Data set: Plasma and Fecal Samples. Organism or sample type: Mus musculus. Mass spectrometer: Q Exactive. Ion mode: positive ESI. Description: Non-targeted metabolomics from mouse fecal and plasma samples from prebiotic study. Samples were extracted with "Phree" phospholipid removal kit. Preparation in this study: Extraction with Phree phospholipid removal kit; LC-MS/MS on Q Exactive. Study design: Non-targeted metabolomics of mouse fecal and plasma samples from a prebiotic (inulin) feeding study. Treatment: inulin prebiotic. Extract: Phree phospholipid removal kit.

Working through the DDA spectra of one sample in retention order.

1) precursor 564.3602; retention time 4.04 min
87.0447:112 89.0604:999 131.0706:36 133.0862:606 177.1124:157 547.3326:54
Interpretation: [M+NH4]+ of dodecaethylene glycol (C24H50O13); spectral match. OCCOCCOCCOCCOCCOCCOCCOCCOCCOCCOCCOCCO. Belongs to Organic oxygen compounds > Organooxygen compounds.
Peak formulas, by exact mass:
  547.3326 C24H51O13+ (loss of NH3)
  177.1124 C8H17O4+ from *CCOCCOCCOCCO
  133.0862 C6H13O3+ from *CCOCCOCCO
  131.0706 C6H11O3+
  89.0604 C4H9O2+ from *CCOCCO
  87.0447 C4H7O2+

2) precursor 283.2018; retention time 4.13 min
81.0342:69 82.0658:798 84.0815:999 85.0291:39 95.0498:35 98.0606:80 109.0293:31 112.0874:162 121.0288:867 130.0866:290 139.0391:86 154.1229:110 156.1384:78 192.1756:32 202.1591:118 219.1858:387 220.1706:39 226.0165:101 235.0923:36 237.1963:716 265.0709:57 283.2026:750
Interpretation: The ion is C15H27N2O3+. Likely class: Carboxylic acids and derivatives.
Peak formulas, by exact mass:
  283.2026 C15H27N2O3+ precursor
  237.1963 C14H25N2O+ (loss of CH2O2)
  219.1858 C14H23N2+ (loss of CH2O2 + H2O)
  202.1591 C14H20N+ (loss of CH7NO3)
  156.1384 C9H18NO+
  154.1229 C9H16NO+
  139.0391 C7H7O3+
  130.0866 C6H12NO2+
  121.0288 C7H5O2+
  98.0606 C5H8NO+
  84.0815 C5H10N+
  82.0658 C5H8N+
  81.0342 C5H5O+

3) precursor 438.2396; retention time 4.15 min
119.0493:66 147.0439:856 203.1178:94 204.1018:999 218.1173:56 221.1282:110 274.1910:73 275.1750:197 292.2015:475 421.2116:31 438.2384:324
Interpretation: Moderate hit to Dicoumaroyl Spermidine, O=C(C=Cc1ccc(O)cc1)NCCCCNCCCNC(=O)C=Cc1ccc(O)cc1; C25H31N3O4 as [M+H]+. The formula is firmer than the structure. Belongs to Benzenoids / Benzene and substituted derivatives.
Peak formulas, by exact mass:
  438.2384 C25H32N3O4+ precursor
  421.2116 C25H29N2O4+ (loss of NH3)
  292.2015 C16H26N3O2+
  275.1750 C16H23N2O2+
  274.1910 C16H24N3O+
  221.1282 C12H17N2O2+
  204.1018 C12H14NO2+
  203.1178 C12H15N2O+
  147.0439 C9H7O2+
  119.0493 C8H7O+

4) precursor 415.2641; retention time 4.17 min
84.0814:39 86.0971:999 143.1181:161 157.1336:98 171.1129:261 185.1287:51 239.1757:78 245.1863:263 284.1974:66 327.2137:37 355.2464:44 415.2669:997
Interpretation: Unassigned.

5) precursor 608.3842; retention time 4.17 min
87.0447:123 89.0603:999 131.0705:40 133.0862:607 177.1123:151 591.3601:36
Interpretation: [M+NH4]+ of C26H54O14. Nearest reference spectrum HO-PEG13-OH, OCCOCCOCCOCCOCCOCCOCCOCCOCCOCCOCCOCCOCCO; the fit is partial, so an isomer is as likely.
Peak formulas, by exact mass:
  177.1123 C8H17O4+
  133.0862 C6H13O3+
  89.0603 C4H9O2+
  87.0447 C4H7O2+

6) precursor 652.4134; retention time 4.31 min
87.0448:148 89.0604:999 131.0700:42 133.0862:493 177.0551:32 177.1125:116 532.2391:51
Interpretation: Level 3: C28H58O15 | [M+NH4]+ | HO-PEG14-OH or isomer | OCCOCCOCCOCCOCCOCCOCCOCCOCCOCCOCCOCCOCCOCCO.
Peak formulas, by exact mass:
  177.1125 C8H17O4+
  133.0862 C6H13O3+
  131.0700 C6H11O3+
  89.0604 C4H9O2+
  87.0448 C4H7O2+

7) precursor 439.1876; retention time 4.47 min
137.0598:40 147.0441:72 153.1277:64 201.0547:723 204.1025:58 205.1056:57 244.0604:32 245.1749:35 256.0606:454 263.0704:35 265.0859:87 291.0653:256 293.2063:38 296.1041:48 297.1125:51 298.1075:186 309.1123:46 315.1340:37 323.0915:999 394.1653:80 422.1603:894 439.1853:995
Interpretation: The ion is C24H27N2O6+.
Peak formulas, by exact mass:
  439.1853 C24H27N2O6+ precursor
  422.1603 C24H24NO6+ (loss of NH3)
  394.1653 C23H24NO5+ (loss of CH3NO)
  323.0915 C19H15O5+
  309.1123 C19H17O4+
  298.1075 C17H16NO4+
  297.1125 C18H17O4+
  291.0653 C18H11O4+
  265.0859 C17H13O3+
  256.0606 C14H10NO4+
  204.1025 C12H14NO2+
  201.0547 C12H9O3+
  153.1277 C10H17O+
  147.0441 C9H7O2+
  137.0598 C8H9O2+

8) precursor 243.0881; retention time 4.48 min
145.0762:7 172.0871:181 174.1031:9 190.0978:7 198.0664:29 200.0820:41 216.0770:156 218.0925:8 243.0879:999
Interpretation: C12H10N4O2, seen as [M+H]+. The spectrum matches lumichrome, c12nc3cc(C)c(C)cc3nc1c(=O)[nH]c(=O)[nH]2 (MSI level 2). Belongs to Pteridines and derivatives.
Peak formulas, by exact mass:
  243.0879 C12H11N4O2+ precursor
  216.0770 C11H10N3O2+ (loss of HCN)
  200.0820 C11H10N3O+ (loss of HNCO)
  198.0664 C11H8N3O+ (loss of CH3NO)
  172.0871 C10H10N3+ (loss of C2HNO2)

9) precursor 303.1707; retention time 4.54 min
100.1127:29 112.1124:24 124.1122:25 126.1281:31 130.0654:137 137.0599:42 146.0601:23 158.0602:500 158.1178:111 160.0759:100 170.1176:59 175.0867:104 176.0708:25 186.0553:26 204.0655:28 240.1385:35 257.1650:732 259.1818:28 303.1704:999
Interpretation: C17H23N2O3+; most likely C17H22N2O3 as [M+H]+. No structure assigned.
Peak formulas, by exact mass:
  303.1704 C17H23N2O3+ precursor
  257.1650 C16H21N2O+ (loss of CH2O2)
  240.1385 C16H18NO+ (loss of CH5NO2)
  175.0867 C10H11N2O+
  170.1176 C9H16NO2+
  160.0759 C10H10NO+
  158.1178 C8H16NO2+
  158.0602 C10H8NO+
  137.0599 C8H9O2+
  130.0654 C9H8N+
  126.1281 C8H16N+

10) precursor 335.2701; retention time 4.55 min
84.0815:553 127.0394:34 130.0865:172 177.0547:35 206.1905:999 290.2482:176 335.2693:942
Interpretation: The ion is C20H35N2O2+. Likely class: Carboxylic acids and derivatives.
Peak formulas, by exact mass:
  335.2693 C20H35N2O2+ precursor
  290.2482 C19H32NO+ (loss of CH3NO)
  206.1905 C14H24N+
  130.0865 C6H12NO2+
  84.0815 C5H10N+

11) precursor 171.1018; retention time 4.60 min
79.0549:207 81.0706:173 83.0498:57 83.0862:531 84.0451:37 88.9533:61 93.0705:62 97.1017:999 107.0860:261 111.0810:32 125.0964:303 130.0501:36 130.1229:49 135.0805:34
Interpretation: The ion is C9H15O3+.
Peak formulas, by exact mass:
  125.0964 C8H13O+ (loss of CH2O2)
  107.0860 C8H11+ (loss of CH2O2 + H2O)
  97.1017 C7H13+ (loss of C2H2O3)
  93.0705 C7H9+ (loss of C2H6O3)
  83.0862 C6H11+ (loss of C3H4O3)
  83.0498 C5H7O+ (loss of C4H8O2)
  81.0706 C6H9+ (loss of C3H6O3)
  79.0549 C6H7+ (loss of C3H8O3)

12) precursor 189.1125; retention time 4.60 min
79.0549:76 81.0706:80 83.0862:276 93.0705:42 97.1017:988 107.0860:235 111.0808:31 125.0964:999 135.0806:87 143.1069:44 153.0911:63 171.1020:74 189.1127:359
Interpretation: [M+H]+ of Azelaic acid (C9H16O4); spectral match. C(CCCCC(=O)O)CCC(=O)O. Compound class: Lipids and lipid-like molecules / Fatty Acyls.
Peak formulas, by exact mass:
  189.1127 C9H17O4+ precursor
  171.1020 C9H15O3+ (loss of H2O)
  153.0911 C9H13O2+ (loss of 2 H2O)
  143.1069 C8H15O2+ (loss of CH2O2)
  135.0806 C9H11O+ (loss of 3 H2O)
  125.0964 C8H13O+ (loss of CH2O2 + H2O)
  111.0808 C7H11O+ (loss of C2H6O3)
  107.0860 C8H11+ (loss of CH6O4)
  97.1017 C7H13+ (loss of C2H4O4)
  93.0705 C7H9+ (loss of C2H8O4)
  83.0862 C6H11+
  81.0706 C6H9+
  79.0549 C6H7+

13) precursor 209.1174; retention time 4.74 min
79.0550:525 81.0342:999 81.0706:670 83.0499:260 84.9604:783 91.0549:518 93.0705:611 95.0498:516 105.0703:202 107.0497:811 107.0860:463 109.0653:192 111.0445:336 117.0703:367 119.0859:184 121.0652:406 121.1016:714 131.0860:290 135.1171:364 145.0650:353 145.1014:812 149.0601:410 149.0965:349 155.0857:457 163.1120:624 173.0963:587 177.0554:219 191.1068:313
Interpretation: The ion is C12H17O3+.
Peak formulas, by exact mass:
  191.1068 C12H15O2+ (loss of H2O)
  173.0963 C12H13O+ (loss of 2 H2O)
  163.1120 C11H15O+ (loss of CH2O2)
  155.0857 C12H11+ (loss of 3 H2O)
  149.0965 C10H13O+ (loss of C2H4O2)
  149.0601 C9H9O2+ (loss of C3H8O)
  145.1014 C11H13+ (loss of CH2O2 + H2O)
  145.0650 C10H9O+ (loss of C2H8O2)
  135.1171 C10H15+ (loss of C2H2O3)
  131.0860 C10H11+ (loss of C2H6O3)
  121.1016 C9H13+ (loss of C3H4O3)
  121.0652 C8H9O+ (loss of C4H8O2)
  119.0859 C9H11+ (loss of C3H6O3)
  117.0703 C9H9+ (loss of C3H8O3)
  111.0445 C6H7O2+ (loss of C6H10O)
  109.0653 C7H9O+
  107.0860 C8H11+
  107.0497 C7H7O+
  105.0703 C8H9+
  95.0498 C6H7O+
  93.0705 C7H9+
  91.0549 C7H7+
  83.0499 C5H7O+
  81.0706 C6H9+
  81.0342 C5H5O+
  79.0550 C6H7+

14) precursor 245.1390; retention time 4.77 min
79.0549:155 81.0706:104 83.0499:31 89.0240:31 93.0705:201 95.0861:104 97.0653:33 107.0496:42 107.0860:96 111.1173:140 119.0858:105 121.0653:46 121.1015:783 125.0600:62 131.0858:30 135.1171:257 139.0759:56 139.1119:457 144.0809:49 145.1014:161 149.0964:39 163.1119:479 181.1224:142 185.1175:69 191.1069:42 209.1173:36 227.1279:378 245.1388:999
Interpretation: C12H21O5+; most likely C12H20O5 as [M+H]+. No structure assigned.
Peak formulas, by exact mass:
  245.1388 C12H21O5+ precursor
  227.1279 C12H19O4+ (loss of H2O)
  209.1173 C12H17O3+ (loss of 2 H2O)
  191.1069 C12H15O2+ (loss of 3 H2O)
  185.1175 C10H17O3+ (loss of C2H4O2)
  181.1224 C11H17O2+ (loss of CH2O2 + H2O)
  163.1119 C11H15O+ (loss of CH6O4)
  149.0964 C10H13O+ (loss of C2H8O4)
  145.1014 C11H13+
  139.1119 C9H15O+
  139.0759 C8H11O2+
  135.1171 C10H15+
  125.0600 C7H9O2+
  121.1015 C9H13+
  121.0653 C8H9O+
  119.0858 C9H11+
  111.1173 C8H15+
  107.0860 C8H11+
  107.0496 C7H7O+
  97.0653 C6H9O+
  95.0861 C7H11+
  93.0705 C7H9+
  81.0706 C6H9+
  79.0549 C6H7+
Ranked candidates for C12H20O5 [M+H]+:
  Pandangolide 1a, CC1CCCCCC(O)C(=O)C(O)CC(=O)O1 (0.05)
  6-[5-(carboxymethyl)oxolan-2-yl]hexanoic acid, O=C(O)CCCCCC1CCC(CC(=O)O)O1 (0.05)
  O=C(O)CCCCCCCC1OC(=O)CC1O (0.03)
  not listed (0.87)

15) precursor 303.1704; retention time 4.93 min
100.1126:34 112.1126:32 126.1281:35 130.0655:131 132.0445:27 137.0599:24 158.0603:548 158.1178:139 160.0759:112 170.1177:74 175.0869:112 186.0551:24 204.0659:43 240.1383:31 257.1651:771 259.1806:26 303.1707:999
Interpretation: C17H23N2O3+; most likely C17H22N2O3 as [M+H]+. No structure assigned.
Peak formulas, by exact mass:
  303.1707 C17H23N2O3+ precursor
  257.1651 C16H21N2O+ (loss of CH2O2)
  240.1383 C16H18NO+ (loss of CH5NO2)
  204.0659 C11H10NO3+ (loss of C6H13N)
  175.0869 C10H11N2O+
  170.1177 C9H16NO2+
  160.0759 C10H10NO+
  158.1178 C8H16NO2+
  158.0603 C10H8NO+
  130.0655 C9H8N+
  126.1281 C8H16N+
  112.1126 C7H14N+
  100.1126 C6H14N+

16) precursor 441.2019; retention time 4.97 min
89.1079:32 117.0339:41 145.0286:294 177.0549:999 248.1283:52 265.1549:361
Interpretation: Level 3: C24H28N2O6 | [M+H]+ | Diferuloyl putrescine or isomer | C(=CC(=O)NCCCCNC(=O)C=Cc1ccc(O)c(OC)c1)c1ccc(O)c(OC)c1. (Benzenoids / Phenols).
Peak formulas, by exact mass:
  265.1549 C14H21N2O3+
  248.1283 C14H18NO3+
  177.0549 C10H9O3+
  145.0286 C9H5O2+
  117.0339 C8H5O+

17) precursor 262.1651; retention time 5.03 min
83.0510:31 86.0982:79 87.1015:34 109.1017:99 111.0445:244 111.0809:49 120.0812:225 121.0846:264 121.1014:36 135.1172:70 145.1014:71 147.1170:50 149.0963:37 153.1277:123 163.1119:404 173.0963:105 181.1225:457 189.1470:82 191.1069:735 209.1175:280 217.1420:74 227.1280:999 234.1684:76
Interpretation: The ion is C12H24NO5+.
Peak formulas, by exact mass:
  227.1280 C12H19O4+ (loss of H2O + NH3)
  209.1175 C12H17O3+ (loss of 2 H2O + NH3)
  191.1069 C12H15O2+ (loss of H9NO3)
  181.1225 C11H17O2+ (loss of CH7NO3)
  173.0963 C12H13O+ (loss of H11NO4)
  163.1119 C11H15O+ (loss of CH9NO4)
  153.1277 C10H17O+
  147.1170 C11H15+
  145.1014 C11H13+
  135.1172 C10H15+
  111.0809 C7H11O+
  111.0445 C6H7O2+
  109.1017 C8H13+

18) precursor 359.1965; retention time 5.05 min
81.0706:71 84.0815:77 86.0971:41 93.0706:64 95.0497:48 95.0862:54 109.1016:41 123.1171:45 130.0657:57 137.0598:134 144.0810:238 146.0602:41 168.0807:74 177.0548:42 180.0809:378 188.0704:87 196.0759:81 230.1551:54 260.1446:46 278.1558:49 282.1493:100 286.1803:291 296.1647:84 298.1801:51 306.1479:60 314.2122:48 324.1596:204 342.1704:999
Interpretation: C20H27N2O4+; most likely C20H26N2O4 as [M+H]+. No structure assigned.
Peak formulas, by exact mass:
  342.1704 C20H24NO4+ (loss of NH3)
  324.1596 C20H22NO3+ (loss of H2O + NH3)
  298.1801 C19H24NO2+ (loss of CH3NO2)
  296.1647 C19H22NO2+ (loss of CH5NO2)
  286.1803 C18H24NO2+ (loss of C2H3NO2)
  282.1493 C18H20NO2+ (loss of C2H7NO2)
  278.1558 C19H20NO+ (loss of CH7NO3)
  260.1446 C19H18N+ (loss of CH9NO4)
  230.1551 C15H20NO+
  196.0759 C13H10NO+
  188.0704 C11H10NO2+
  180.0809 C13H10N+
  177.0548 C10H9O3+
  168.0807 C12H10N+
  146.0602 C9H8NO+
  144.0810 C10H10N+
  137.0598 C8H9O2+
  130.0657 C9H8N+
  123.1171 C9H15+
  109.1016 C8H13+
  95.0862 C7H11+
  95.0497 C6H7O+
  93.0706 C7H9+
  86.0971 C5H12N+
  84.0815 C5H10N+
  81.0706 C6H9+

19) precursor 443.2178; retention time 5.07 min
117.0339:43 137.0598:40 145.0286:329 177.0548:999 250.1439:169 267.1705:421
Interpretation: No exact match. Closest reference: Diferuloyl putrescine, COc1cc(C=CC(=O)NCCCCNC(=O)C=Cc2ccc(O)c(OC)c2)ccc1O ([M+H]+ 441.2020), shifted by +2.0157 (+H2). Likely C24H30N2O6, observed as [M+H]+. Reads as two more hydrogens (a reduced form). The link is tentative.
Peak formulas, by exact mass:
  267.1705 C14H23N2O3+
  250.1439 C14H20NO3+
  177.0548 C10H9O3+
  145.0286 C9H5O2+
  117.0339 C8H5O+

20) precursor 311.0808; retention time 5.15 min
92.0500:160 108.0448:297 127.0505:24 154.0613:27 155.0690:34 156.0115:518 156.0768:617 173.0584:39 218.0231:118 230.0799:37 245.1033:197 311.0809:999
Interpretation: Putatively Sulfadimethoxine (C12H14N4O4S, [M+H]+): COc1cc(NS(=O)(=O)c2ccc(N)cc2)nc(OC)n1. Class: Benzenoids > Benzene and substituted derivatives.
Peak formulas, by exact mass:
  311.0809 C12H15N4O4S+ precursor
  245.1033 C12H13N4O2+ (loss of H2O2S)
  218.0231 C6H8N3O4S+ from *S(=O)(=O)Nc1cc(OC)nc(OC)n1
  156.0768 C6H10N3O2+ from *Nc1cc(OC)nc(OC)n1
  156.0115 C6H6NO2S+ from *S(=O)(=O)c1ccc(N)cc1
  154.0613 C6H8N3O2+ from *Nc1cc(OC)nc(OC)n1
  127.0505 C5H7N2O2+
  108.0448 C6H6NO+
  92.0500 C6H6N+ from *c1ccc(N)cc1

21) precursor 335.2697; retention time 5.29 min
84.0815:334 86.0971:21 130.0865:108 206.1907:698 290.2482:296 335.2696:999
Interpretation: The ion is C20H35N2O2+. Likely class: Carboxylic acids and derivatives.
Peak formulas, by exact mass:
  335.2696 C20H35N2O2+ precursor
  290.2482 C19H32NO+ (loss of CH3NO)
  206.1907 C14H24N+
  130.0865 C6H12NO2+
  84.0815 C5H10N+

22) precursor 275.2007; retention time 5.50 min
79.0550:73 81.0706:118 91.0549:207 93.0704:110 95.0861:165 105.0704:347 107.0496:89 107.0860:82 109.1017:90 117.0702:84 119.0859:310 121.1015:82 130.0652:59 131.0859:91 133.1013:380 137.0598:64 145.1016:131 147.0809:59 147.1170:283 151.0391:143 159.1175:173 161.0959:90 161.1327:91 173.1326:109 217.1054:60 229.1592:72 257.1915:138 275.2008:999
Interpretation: The ion is C18H27O2+. Likely class: Fatty Acyls.
Peak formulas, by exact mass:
  275.2008 C18H27O2+ precursor
  257.1915 C18H25O+ (loss of H2O)
  229.1592 C16H21O+ (loss of C2H6O)
  173.1326 C13H17+
  161.1327 C12H17+
  161.0959 C11H13O+
  159.1175 C12H15+
  147.1170 C11H15+
  147.0809 C10H11O+
  145.1016 C11H13+
  137.0598 C8H9O2+
  133.1013 C10H13+
  131.0859 C10H11+
  121.1015 C9H13+
  119.0859 C9H11+
  117.0702 C9H9+
  109.1017 C8H13+
  107.0860 C8H11+
  107.0496 C7H7O+
  105.0704 C8H9+
  95.0861 C7H11+
  93.0704 C7H9+
  91.0549 C7H7+
  81.0706 C6H9+
  79.0550 C6H7+
